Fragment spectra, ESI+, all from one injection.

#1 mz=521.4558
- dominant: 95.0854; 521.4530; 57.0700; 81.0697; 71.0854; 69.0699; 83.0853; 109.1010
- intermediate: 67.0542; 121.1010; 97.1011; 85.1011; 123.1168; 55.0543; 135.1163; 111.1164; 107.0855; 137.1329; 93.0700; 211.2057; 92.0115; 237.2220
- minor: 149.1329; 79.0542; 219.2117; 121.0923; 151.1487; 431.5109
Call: Ion formula C33H61O4+; adduct and structure open. Likely class: Glycerolipids. Elutes at 24.9 min. CE 30.
Peaks:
  m/z 55.0543 C4H7+
  m/z 57.0700 C4H9+
  m/z 67.0542 C5H7+
  m/z 69.0699 C5H9+
  m/z 71.0854 C5H11+
  m/z 79.0542 C6H7+
  m/z 81.0697 C6H9+
  m/z 83.0853 C6H11+
  m/z 85.1011 C6H13+
  m/z 93.0700 C7H9+
  m/z 95.0854 C7H11+
  m/z 97.1011 C7H13+
  m/z 107.0855 C8H11+
  m/z 109.1010 C8H13+
  m/z 111.1164 C8H15+
  m/z 121.1010 C9H13+
  m/z 123.1168 C9H15+
  m/z 135.1163 C10H15+
  m/z 137.1329 C10H17+
  m/z 149.1329 C11H17+
  m/z 151.1487 C11H19+
  m/z 211.2057 C14H27O+
  m/z 521.4530 C33H61O4+ (precursor)

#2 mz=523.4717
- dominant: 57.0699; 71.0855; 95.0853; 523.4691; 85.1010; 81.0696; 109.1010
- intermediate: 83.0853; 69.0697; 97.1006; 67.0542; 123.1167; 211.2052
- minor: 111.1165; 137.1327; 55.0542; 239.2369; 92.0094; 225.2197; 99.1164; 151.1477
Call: Ion formula C33H63O4+; adduct and structure open. Likely class: Glycerolipids. Elutes at 24.9 min. CE 30.
Peaks:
  m/z 55.0542 C4H7+
  m/z 57.0699 C4H9+
  m/z 67.0542 C5H7+
  m/z 69.0697 C5H9+
  m/z 71.0855 C5H11+
  m/z 81.0696 C6H9+
  m/z 83.0853 C6H11+
  m/z 85.1010 C6H13+
  m/z 95.0853 C7H11+
  m/z 97.1006 C7H13+
  m/z 109.1010 C8H13+
  m/z 111.1165 C8H15+
  m/z 123.1167 C9H15+
  m/z 137.1327 C10H17+
  m/z 211.2052 C14H27O+
  m/z 239.2369 C16H31O+
  m/z 523.4691 C33H63O4+ (precursor)

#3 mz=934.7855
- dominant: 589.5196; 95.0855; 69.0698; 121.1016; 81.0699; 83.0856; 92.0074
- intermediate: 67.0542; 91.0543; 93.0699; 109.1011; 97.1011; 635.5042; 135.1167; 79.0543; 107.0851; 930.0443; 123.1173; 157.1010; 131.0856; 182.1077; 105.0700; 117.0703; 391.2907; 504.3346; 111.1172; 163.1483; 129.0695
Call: Ion formula C60H104NO6+; adduct and structure open. Likely class: Glycerolipids. Elutes at 24.7 min. CE 30.
Peaks:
  m/z 67.0542 C5H7+
  m/z 69.0698 C5H9+
  m/z 79.0543 C6H7+
  m/z 81.0699 C6H9+
  m/z 83.0856 C6H11+
  m/z 91.0543 C7H7+
  m/z 93.0699 C7H9+
  m/z 95.0855 C7H11+
  m/z 97.1011 C7H13+
  m/z 105.0700 C8H9+
  m/z 107.0851 C8H11+
  m/z 109.1011 C8H13+
  m/z 111.1172 C8H15+
  m/z 117.0703 C9H9+
  m/z 121.1016 C9H13+
  m/z 123.1173 C9H15+
  m/z 129.0695 C10H9+
  m/z 131.0856 C10H11+
  m/z 135.1167 C10H15+
  m/z 157.1010 C12H13+
  m/z 163.1483 C12H19+
  m/z 182.1077 C14H14+•

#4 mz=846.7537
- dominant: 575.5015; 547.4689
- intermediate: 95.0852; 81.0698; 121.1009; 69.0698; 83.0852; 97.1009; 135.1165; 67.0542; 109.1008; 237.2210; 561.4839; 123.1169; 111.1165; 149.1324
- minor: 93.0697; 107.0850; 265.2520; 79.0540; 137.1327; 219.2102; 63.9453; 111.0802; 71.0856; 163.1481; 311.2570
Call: [M+NH4]+ of TG 50:3, C53H96O6 (rule-based lipid annotation). Elutes at 24.7 min. CE 30.
Peaks:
  m/z 67.0542 C5H7+
  m/z 69.0698 C5H9+
  m/z 71.0856 C5H11+
  m/z 79.0540 C6H7+
  m/z 81.0698 C6H9+
  m/z 83.0852 C6H11+
  m/z 93.0697 C7H9+
  m/z 95.0852 C7H11+
  m/z 97.1009 C7H13+
  m/z 107.0850 C8H11+
  m/z 109.1008 C8H13+
  m/z 111.0802 C7H11O+
  m/z 111.1165 C8H15+
  m/z 121.1009 C9H13+
  m/z 123.1169 C9H15+
  m/z 135.1165 C10H15+
  m/z 137.1327 C10H17+
  m/z 149.1324 C11H17+
  m/z 219.2102 C16H27+
  m/z 237.2210 C16H29O+
  m/z 265.2520 C18H33O+
  m/z 547.4689 C35H63O4+
  m/z 575.5015 C37H67O4+

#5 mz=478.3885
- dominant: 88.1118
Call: Ion formula C29H52NO4+; adduct and structure open. Likely class: Steroids and steroid derivatives. Elutes at 24.8 min. CE 30.
Peaks:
  m/z 88.1118 C5H14N+

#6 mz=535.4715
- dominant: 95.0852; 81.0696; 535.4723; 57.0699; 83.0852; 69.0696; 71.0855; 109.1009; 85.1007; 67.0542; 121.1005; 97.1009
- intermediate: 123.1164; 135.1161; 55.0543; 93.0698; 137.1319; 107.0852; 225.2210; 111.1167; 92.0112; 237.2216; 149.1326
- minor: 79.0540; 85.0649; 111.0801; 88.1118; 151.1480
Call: Ion formula C34H63O4+; adduct and structure open. Likely class: Glycerolipids. Elutes at 24.5 min. CE 30.
Peaks:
  m/z 55.0543 C4H7+
  m/z 57.0699 C4H9+
  m/z 67.0542 C5H7+
  m/z 69.0696 C5H9+
  m/z 71.0855 C5H11+
  m/z 79.0540 C6H7+
  m/z 81.0696 C6H9+
  m/z 83.0852 C6H11+
  m/z 85.0649 C5H9O+
  m/z 85.1007 C6H13+
  m/z 93.0698 C7H9+
  m/z 95.0852 C7H11+
  m/z 97.1009 C7H13+
  m/z 107.0852 C8H11+
  m/z 109.1009 C8H13+
  m/z 111.0801 C7H11O+
  m/z 111.1167 C8H15+
  m/z 121.1005 C9H13+
  m/z 123.1164 C9H15+
  m/z 135.1161 C10H15+
  m/z 137.1319 C10H17+
  m/z 149.1326 C11H17+
  m/z 151.1480 C11H19+
  m/z 225.2210 C15H29O+
  m/z 237.2216 C16H29O+
  m/z 535.4723 C34H63O4+ (precursor)

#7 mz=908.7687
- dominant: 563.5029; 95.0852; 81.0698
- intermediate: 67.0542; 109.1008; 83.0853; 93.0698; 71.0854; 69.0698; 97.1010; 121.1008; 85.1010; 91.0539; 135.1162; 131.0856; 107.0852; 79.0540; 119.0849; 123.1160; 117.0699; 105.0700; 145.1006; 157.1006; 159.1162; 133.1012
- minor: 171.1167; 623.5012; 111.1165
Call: Level 3: TG 55:7 | C58H98O6 | [M+NH4]+. Sum composition; the individual chains are not resolved. Elutes at 24.7 min. CE 30.
Peaks:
  m/z 67.0542 C5H7+
  m/z 69.0698 C5H9+
  m/z 71.0854 C5H11+
  m/z 79.0540 C6H7+
  m/z 81.0698 C6H9+
  m/z 83.0853 C6H11+
  m/z 85.1010 C6H13+
  m/z 91.0539 C7H7+
  m/z 93.0698 C7H9+
  m/z 95.0852 C7H11+
  m/z 97.1010 C7H13+
  m/z 105.0700 C8H9+
  m/z 107.0852 C8H11+
  m/z 109.1008 C8H13+
  m/z 111.1165 C8H15+
  m/z 117.0699 C9H9+
  m/z 119.0849 C9H11+
  m/z 121.1008 C9H13+
  m/z 123.1160 C9H15+
  m/z 131.0856 C10H11+
  m/z 133.1012 C10H13+
  m/z 135.1162 C10H15+
  m/z 145.1006 C11H13+
  m/z 157.1006 C12H13+
  m/z 159.1162 C12H15+
  m/z 171.1167 C13H15+
  m/z 563.5029 C36H67O4+
  m/z 623.5012 C41H67O4+

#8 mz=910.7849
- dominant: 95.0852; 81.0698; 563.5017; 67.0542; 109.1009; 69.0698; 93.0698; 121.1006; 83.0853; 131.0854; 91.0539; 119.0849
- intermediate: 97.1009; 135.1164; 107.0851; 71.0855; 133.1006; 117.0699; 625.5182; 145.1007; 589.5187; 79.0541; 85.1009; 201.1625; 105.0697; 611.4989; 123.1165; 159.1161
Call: [M+NH4]+ of TG 55:6, C58H100O6 (rule-based lipid annotation). Elutes at 25.0 min. CE 30.
Peaks:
  m/z 67.0542 C5H7+
  m/z 69.0698 C5H9+
  m/z 71.0855 C5H11+
  m/z 79.0541 C6H7+
  m/z 81.0698 C6H9+
  m/z 83.0853 C6H11+
  m/z 85.1009 C6H13+
  m/z 91.0539 C7H7+
  m/z 93.0698 C7H9+
  m/z 95.0852 C7H11+
  m/z 97.1009 C7H13+
  m/z 105.0697 C8H9+
  m/z 107.0851 C8H11+
  m/z 109.1009 C8H13+
  m/z 117.0699 C9H9+
  m/z 119.0849 C9H11+
  m/z 121.1006 C9H13+
  m/z 123.1165 C9H15+
  m/z 131.0854 C10H11+
  m/z 133.1006 C10H13+
  m/z 135.1164 C10H15+
  m/z 145.1007 C11H13+
  m/z 159.1161 C12H15+
  m/z 201.1625 C15H21+
  m/z 563.5017 C36H67O4+
  m/z 589.5187 C38H69O4+
  m/z 625.5182 C41H69O4+

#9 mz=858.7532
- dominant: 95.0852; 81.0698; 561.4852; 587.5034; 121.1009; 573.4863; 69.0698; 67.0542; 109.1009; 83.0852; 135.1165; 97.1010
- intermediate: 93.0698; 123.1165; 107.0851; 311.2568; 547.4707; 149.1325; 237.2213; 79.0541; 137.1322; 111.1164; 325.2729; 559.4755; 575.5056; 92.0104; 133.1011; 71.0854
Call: [M+NH4]+ of TG 51:4, C54H96O6 (rule-based lipid annotation). Elutes at 24.6 min. CE 30.
Peaks:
  m/z 67.0542 C5H7+
  m/z 69.0698 C5H9+
  m/z 71.0854 C5H11+
  m/z 79.0541 C6H7+
  m/z 81.0698 C6H9+
  m/z 83.0852 C6H11+
  m/z 93.0698 C7H9+
  m/z 95.0852 C7H11+
  m/z 97.1010 C7H13+
  m/z 107.0851 C8H11+
  m/z 109.1009 C8H13+
  m/z 111.1164 C8H15+
  m/z 121.1009 C9H13+
  m/z 123.1165 C9H15+
  m/z 133.1011 C10H13+
  m/z 135.1165 C10H15+
  m/z 137.1322 C10H17+
  m/z 149.1325 C11H17+
  m/z 237.2213 C16H29O+
  m/z 311.2568 C19H35O3+
  m/z 325.2729 C20H37O3+
  m/z 547.4707 C35H63O4+
  m/z 561.4852 C36H65O4+
  m/z 573.4863 C37H65O4+
  m/z 587.5034 C38H67O4+

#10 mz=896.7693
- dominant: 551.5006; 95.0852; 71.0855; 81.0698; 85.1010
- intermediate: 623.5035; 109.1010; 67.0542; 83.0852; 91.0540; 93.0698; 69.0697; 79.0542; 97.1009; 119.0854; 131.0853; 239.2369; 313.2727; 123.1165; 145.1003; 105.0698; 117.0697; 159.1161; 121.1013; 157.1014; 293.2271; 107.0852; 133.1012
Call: triacylglycerol; TG 54:6; C57H98O6; [M+NH4]+. Sum composition; the individual chains are not resolved. Elutes at 25.1 min. CE 30.
Peaks:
  m/z 67.0542 C5H7+
  m/z 69.0697 C5H9+
  m/z 71.0855 C5H11+
  m/z 79.0542 C6H7+
  m/z 81.0698 C6H9+
  m/z 83.0852 C6H11+
  m/z 85.1010 C6H13+
  m/z 91.0540 C7H7+
  m/z 93.0698 C7H9+
  m/z 95.0852 C7H11+
  m/z 97.1009 C7H13+
  m/z 105.0698 C8H9+
  m/z 107.0852 C8H11+
  m/z 109.1010 C8H13+
  m/z 117.0697 C9H9+
  m/z 119.0854 C9H11+
  m/z 121.1013 C9H13+
  m/z 123.1165 C9H15+
  m/z 131.0853 C10H11+
  m/z 133.1012 C10H13+
  m/z 145.1003 C11H13+
  m/z 157.1014 C12H13+
  m/z 159.1161 C12H15+
  m/z 239.2369 C16H31O+
  m/z 313.2727 C19H37O3+
  m/z 551.5006 C35H67O4+
  m/z 623.5035 C41H67O4+

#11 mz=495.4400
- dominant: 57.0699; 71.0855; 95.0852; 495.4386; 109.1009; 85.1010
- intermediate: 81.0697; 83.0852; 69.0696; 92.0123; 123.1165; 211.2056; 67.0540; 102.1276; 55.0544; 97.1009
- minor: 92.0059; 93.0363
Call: Ion formula C31H59O4+; adduct and structure open. Likely class: Glycerolipids. Elutes at 24.9 min. CE 30.
Peaks:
  m/z 55.0544 C4H7+
  m/z 57.0699 C4H9+
  m/z 67.0540 C5H7+
  m/z 69.0696 C5H9+
  m/z 71.0855 C5H11+
  m/z 81.0697 C6H9+
  m/z 83.0852 C6H11+
  m/z 85.1010 C6H13+
  m/z 95.0852 C7H11+
  m/z 97.1009 C7H13+
  m/z 109.1009 C8H13+
  m/z 123.1165 C9H15+
  m/z 211.2056 C14H27O+
  m/z 495.4386 C31H59O4+ (precursor)

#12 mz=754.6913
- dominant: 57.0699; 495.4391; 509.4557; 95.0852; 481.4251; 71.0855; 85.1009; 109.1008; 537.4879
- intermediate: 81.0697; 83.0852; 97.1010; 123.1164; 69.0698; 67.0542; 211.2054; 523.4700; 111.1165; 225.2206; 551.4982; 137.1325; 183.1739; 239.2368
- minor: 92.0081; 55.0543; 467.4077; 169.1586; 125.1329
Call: [M+NH4]+ of TG 43:0, C46H88O6 (rule-based lipid annotation). Elutes at 24.6 min. CE 30.
Peaks:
  m/z 55.0543 C4H7+
  m/z 57.0699 C4H9+
  m/z 67.0542 C5H7+
  m/z 69.0698 C5H9+
  m/z 71.0855 C5H11+
  m/z 81.0697 C6H9+
  m/z 83.0852 C6H11+
  m/z 85.1009 C6H13+
  m/z 95.0852 C7H11+
  m/z 97.1010 C7H13+
  m/z 109.1008 C8H13+
  m/z 111.1165 C8H15+
  m/z 123.1164 C9H15+
  m/z 137.1325 C10H17+
  m/z 169.1586 C11H21O+
  m/z 183.1739 C12H23O+
  m/z 211.2054 C14H27O+
  m/z 225.2206 C15H29O+
  m/z 239.2368 C16H31O+
  m/z 467.4077 C29H55O4+
  m/z 481.4251 C30H57O4+
  m/z 495.4391 C31H59O4+
  m/z 509.4557 C32H61O4+
  m/z 523.4700 C33H63O4+
  m/z 537.4879 C34H65O4+

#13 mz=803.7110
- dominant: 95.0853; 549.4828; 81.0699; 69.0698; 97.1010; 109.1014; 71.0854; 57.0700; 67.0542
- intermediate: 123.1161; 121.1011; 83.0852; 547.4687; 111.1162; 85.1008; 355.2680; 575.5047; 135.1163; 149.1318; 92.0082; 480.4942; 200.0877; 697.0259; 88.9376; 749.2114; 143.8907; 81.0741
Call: Likely formula C51H94O6 ([M+H]+, ion C51H95O6+). Likely class: Glycerolipids. Elutes at 24.7 min. CE 30.
Peaks:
  m/z 57.0700 C4H9+
  m/z 67.0542 C5H7+
  m/z 69.0698 C5H9+
  m/z 71.0854 C5H11+
  m/z 81.0699 C6H9+
  m/z 83.0852 C6H11+
  m/z 85.1008 C6H13+
  m/z 95.0853 C7H11+
  m/z 97.1010 C7H13+
  m/z 109.1014 C8H13+
  m/z 111.1162 C8H15+
  m/z 121.1011 C9H13+
  m/z 123.1161 C9H15+
  m/z 135.1163 C10H15+
  m/z 149.1318 C11H17+

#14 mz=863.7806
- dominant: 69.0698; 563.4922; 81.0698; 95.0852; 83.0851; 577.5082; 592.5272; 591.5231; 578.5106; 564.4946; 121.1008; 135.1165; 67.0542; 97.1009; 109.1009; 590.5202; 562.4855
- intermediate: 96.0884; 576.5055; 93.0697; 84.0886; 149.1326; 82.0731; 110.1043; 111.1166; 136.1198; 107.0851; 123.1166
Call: Ion formula C53H103N2O6+; adduct and structure open. Another ion of the same compound would help confirm this. Elutes at 25.1 min. CE 30.
Peaks:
  m/z 67.0542 C5H7+
  m/z 69.0698 C5H9+
  m/z 81.0698 C6H9+
  m/z 83.0851 C6H11+
  m/z 93.0697 C7H9+
  m/z 95.0852 C7H11+
  m/z 97.1009 C7H13+
  m/z 107.0851 C8H11+
  m/z 109.1009 C8H13+
  m/z 111.1166 C8H15+
  m/z 121.1008 C9H13+
  m/z 123.1166 C9H15+
  m/z 135.1165 C10H15+
  m/z 149.1326 C11H17+
  m/z 592.5272 C37H70NO4+

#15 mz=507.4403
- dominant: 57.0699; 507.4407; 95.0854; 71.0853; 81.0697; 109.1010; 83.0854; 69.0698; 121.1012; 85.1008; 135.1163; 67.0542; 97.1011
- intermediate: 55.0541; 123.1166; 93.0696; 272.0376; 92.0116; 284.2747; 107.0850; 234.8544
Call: Ion formula C32H59O4+; adduct and structure open. Possibly formed in the source. Elutes at 24.6 min. CE 30.
Peaks:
  m/z 55.0541 C4H7+
  m/z 57.0699 C4H9+
  m/z 67.0542 C5H7+
  m/z 69.0698 C5H9+
  m/z 71.0853 C5H11+
  m/z 81.0697 C6H9+
  m/z 83.0854 C6H11+
  m/z 85.1008 C6H13+
  m/z 93.0696 C7H9+
  m/z 95.0854 C7H11+
  m/z 97.1011 C7H13+
  m/z 107.0850 C8H11+
  m/z 109.1010 C8H13+
  m/z 121.1012 C9H13+
  m/z 123.1166 C9H15+
  m/z 135.1163 C10H15+
  m/z 507.4407 C32H59O4+ (precursor)

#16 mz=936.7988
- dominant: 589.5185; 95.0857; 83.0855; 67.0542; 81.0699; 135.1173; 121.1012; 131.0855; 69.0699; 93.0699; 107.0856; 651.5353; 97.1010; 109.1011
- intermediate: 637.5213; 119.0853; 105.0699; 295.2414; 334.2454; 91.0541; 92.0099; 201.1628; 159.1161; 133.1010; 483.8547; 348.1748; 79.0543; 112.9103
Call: Ion formula C60H106NO6+; adduct and structure open. Likely class: Glycerolipids. Elutes at 25.0 min. CE 30.
Peaks:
  m/z 67.0542 C5H7+
  m/z 69.0699 C5H9+
  m/z 79.0543 C6H7+
  m/z 81.0699 C6H9+
  m/z 83.0855 C6H11+
  m/z 91.0541 C7H7+
  m/z 93.0699 C7H9+
  m/z 95.0857 C7H11+
  m/z 97.1010 C7H13+
  m/z 105.0699 C8H9+
  m/z 107.0856 C8H11+
  m/z 109.1011 C8H13+
  m/z 119.0853 C9H11+
  m/z 121.1012 C9H13+
  m/z 131.0855 C10H11+
  m/z 133.1010 C10H13+
  m/z 135.1173 C10H15+
  m/z 159.1161 C12H15+
  m/z 201.1628 C15H21+
  m/z 295.2414 C22H31+
  m/z 589.5185 C38H69O4+
  m/z 651.5353 C43H71O4+

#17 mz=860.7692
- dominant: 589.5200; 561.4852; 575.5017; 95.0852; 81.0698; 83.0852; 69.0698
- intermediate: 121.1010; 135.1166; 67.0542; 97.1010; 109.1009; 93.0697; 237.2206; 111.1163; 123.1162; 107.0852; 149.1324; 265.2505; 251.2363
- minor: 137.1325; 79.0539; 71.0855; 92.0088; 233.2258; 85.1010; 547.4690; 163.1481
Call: Level 3: TG 51:3 | C54H98O6 | [M+NH4]+. Elutes at 25.1 min. CE 30.
Peaks:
  m/z 67.0542 C5H7+
  m/z 69.0698 C5H9+
  m/z 71.0855 C5H11+
  m/z 79.0539 C6H7+
  m/z 81.0698 C6H9+
  m/z 83.0852 C6H11+
  m/z 85.1010 C6H13+
  m/z 93.0697 C7H9+
  m/z 95.0852 C7H11+
  m/z 97.1010 C7H13+
  m/z 107.0852 C8H11+
  m/z 109.1009 C8H13+
  m/z 111.1163 C8H15+
  m/z 121.1010 C9H13+
  m/z 123.1162 C9H15+
  m/z 135.1166 C10H15+
  m/z 137.1325 C10H17+
  m/z 149.1324 C11H17+
  m/z 163.1481 C12H19+
  m/z 233.2258 C17H29+
  m/z 237.2206 C16H29O+
  m/z 251.2363 C17H31O+
  m/z 547.4690 C35H63O4+
  m/z 561.4852 C36H65O4+
  m/z 575.5017 C37H67O4+

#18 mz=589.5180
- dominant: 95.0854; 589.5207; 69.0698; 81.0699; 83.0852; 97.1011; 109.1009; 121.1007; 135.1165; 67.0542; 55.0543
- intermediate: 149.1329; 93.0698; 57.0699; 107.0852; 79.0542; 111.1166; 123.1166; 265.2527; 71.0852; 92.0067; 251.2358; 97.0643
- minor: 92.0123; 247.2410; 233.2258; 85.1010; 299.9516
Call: Ion formula C38H69O4+; adduct and structure open. Likely class: Glycerolipids. Co-elutes with scan 17, which gives this ion as a fragment: possibly formed in the source. Elutes at 25.1 min. CE 30.
Peaks:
  m/z 55.0543 C4H7+
  m/z 57.0699 C4H9+
  m/z 67.0542 C5H7+
  m/z 69.0698 C5H9+
  m/z 71.0852 C5H11+
  m/z 79.0542 C6H7+
  m/z 81.0699 C6H9+
  m/z 83.0852 C6H11+
  m/z 85.1010 C6H13+
  m/z 93.0698 C7H9+
  m/z 95.0854 C7H11+
  m/z 97.0643 C6H9O+
  m/z 97.1011 C7H13+
  m/z 107.0852 C8H11+
  m/z 109.1009 C8H13+
  m/z 111.1166 C8H15+
  m/z 121.1007 C9H13+
  m/z 123.1166 C9H15+
  m/z 135.1165 C10H15+
  m/z 149.1329 C11H17+
  m/z 233.2258 C17H29+
  m/z 247.2410 C18H31+
  m/z 251.2358 C17H31O+
  m/z 265.2527 C18H33O+
  m/z 589.5207 C38H69O4+ (precursor)

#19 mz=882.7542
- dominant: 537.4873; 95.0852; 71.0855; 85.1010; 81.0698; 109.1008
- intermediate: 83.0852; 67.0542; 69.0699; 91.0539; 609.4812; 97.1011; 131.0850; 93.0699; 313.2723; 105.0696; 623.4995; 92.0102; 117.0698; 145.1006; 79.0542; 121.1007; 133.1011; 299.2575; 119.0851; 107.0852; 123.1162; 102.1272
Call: Ion formula C56H100NO6+; adduct and structure open. Likely class: Glycerolipids. Elutes at 24.8 min. CE 30.
Peaks:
  m/z 67.0542 C5H7+
  m/z 69.0699 C5H9+
  m/z 71.0855 C5H11+
  m/z 79.0542 C6H7+
  m/z 81.0698 C6H9+
  m/z 83.0852 C6H11+
  m/z 85.1010 C6H13+
  m/z 91.0539 C7H7+
  m/z 93.0699 C7H9+
  m/z 95.0852 C7H11+
  m/z 97.1011 C7H13+
  m/z 105.0696 C8H9+
  m/z 107.0852 C8H11+
  m/z 109.1008 C8H13+
  m/z 117.0698 C9H9+
  m/z 119.0851 C9H11+
  m/z 121.1007 C9H13+
  m/z 123.1162 C9H15+
  m/z 131.0850 C10H11+
  m/z 133.1011 C10H13+
  m/z 145.1006 C11H13+
  m/z 299.2575 C18H35O3+
  m/z 313.2723 C19H37O3+
  m/z 537.4873 C34H65O4+

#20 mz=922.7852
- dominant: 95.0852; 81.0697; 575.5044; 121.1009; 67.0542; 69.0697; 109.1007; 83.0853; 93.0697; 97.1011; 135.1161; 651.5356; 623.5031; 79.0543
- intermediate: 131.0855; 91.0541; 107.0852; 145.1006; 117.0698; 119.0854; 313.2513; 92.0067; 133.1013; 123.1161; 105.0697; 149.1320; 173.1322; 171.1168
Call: Ion formula C59H104NO6+; adduct and structure open. Likely class: Glycerolipids. Elutes at 24.7 min. CE 30.
Peaks:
  m/z 67.0542 C5H7+
  m/z 69.0697 C5H9+
  m/z 79.0543 C6H7+
  m/z 81.0697 C6H9+
  m/z 83.0853 C6H11+
  m/z 91.0541 C7H7+
  m/z 93.0697 C7H9+
  m/z 95.0852 C7H11+
  m/z 97.1011 C7H13+
  m/z 105.0697 C8H9+
  m/z 107.0852 C8H11+
  m/z 109.1007 C8H13+
  m/z 117.0698 C9H9+
  m/z 119.0854 C9H11+
  m/z 121.1009 C9H13+
  m/z 123.1161 C9H15+
  m/z 131.0855 C10H11+
  m/z 133.1013 C10H13+
  m/z 135.1161 C10H15+
  m/z 145.1006 C11H13+
  m/z 149.1320 C11H17+
  m/z 171.1168 C13H15+
  m/z 173.1322 C13H17+
  m/z 313.2513 C22H33O+
  m/z 575.5044 C40H65NO+•
  m/z 623.5031 C41H67O4+

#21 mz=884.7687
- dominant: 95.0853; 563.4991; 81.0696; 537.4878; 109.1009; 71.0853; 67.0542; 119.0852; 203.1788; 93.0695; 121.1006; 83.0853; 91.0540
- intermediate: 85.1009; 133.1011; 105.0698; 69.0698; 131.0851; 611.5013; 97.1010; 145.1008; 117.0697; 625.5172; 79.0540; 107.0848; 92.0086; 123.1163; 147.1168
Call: Level 3: TG 53:5 | C56H98O6 | [M+NH4]+. Elutes at 25.1 min. CE 30.
Peaks:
  m/z 67.0542 C5H7+
  m/z 69.0698 C5H9+
  m/z 71.0853 C5H11+
  m/z 79.0540 C6H7+
  m/z 81.0696 C6H9+
  m/z 83.0853 C6H11+
  m/z 85.1009 C6H13+
  m/z 91.0540 C7H7+
  m/z 93.0695 C7H9+
  m/z 95.0853 C7H11+
  m/z 97.1010 C7H13+
  m/z 105.0698 C8H9+
  m/z 107.0848 C8H11+
  m/z 109.1009 C8H13+
  m/z 117.0697 C9H9+
  m/z 119.0852 C9H11+
  m/z 121.1006 C9H13+
  m/z 123.1163 C9H15+
  m/z 131.0851 C10H11+
  m/z 133.1011 C10H13+
  m/z 145.1008 C11H13+
  m/z 147.1168 C11H15+
  m/z 203.1788 C15H23+
  m/z 537.4878 C34H65O4+
  m/z 611.5013 C40H67O4+
  m/z 625.5172 C41H69O4+

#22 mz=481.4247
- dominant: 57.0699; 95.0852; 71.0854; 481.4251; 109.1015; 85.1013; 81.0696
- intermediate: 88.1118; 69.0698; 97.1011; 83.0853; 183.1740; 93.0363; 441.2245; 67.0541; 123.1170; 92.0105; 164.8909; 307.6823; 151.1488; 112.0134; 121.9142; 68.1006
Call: Ion formula C30H57O4+; adduct and structure open. Likely class: Glycerolipids. Possibly formed in the source. Elutes at 24.5 min. CE 30.
Peaks:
  m/z 57.0699 C4H9+
  m/z 67.0541 C5H7+
  m/z 69.0698 C5H9+
  m/z 71.0854 C5H11+
  m/z 81.0696 C6H9+
  m/z 83.0853 C6H11+
  m/z 85.1013 C6H13+
  m/z 95.0852 C7H11+
  m/z 97.1011 C7H13+
  m/z 109.1015 C8H13+
  m/z 123.1170 C9H15+
  m/z 183.1740 C12H23O+
  m/z 481.4251 C30H57O4+ (precursor)

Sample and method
Sample origin: Mus musculus
Instrument: Thermo Q Exactive Orbitrap
Dose: 100 uM
Material: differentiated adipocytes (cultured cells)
Genotype: wild type
Time: 96 h
Strain: 3T3-L1
Treatment: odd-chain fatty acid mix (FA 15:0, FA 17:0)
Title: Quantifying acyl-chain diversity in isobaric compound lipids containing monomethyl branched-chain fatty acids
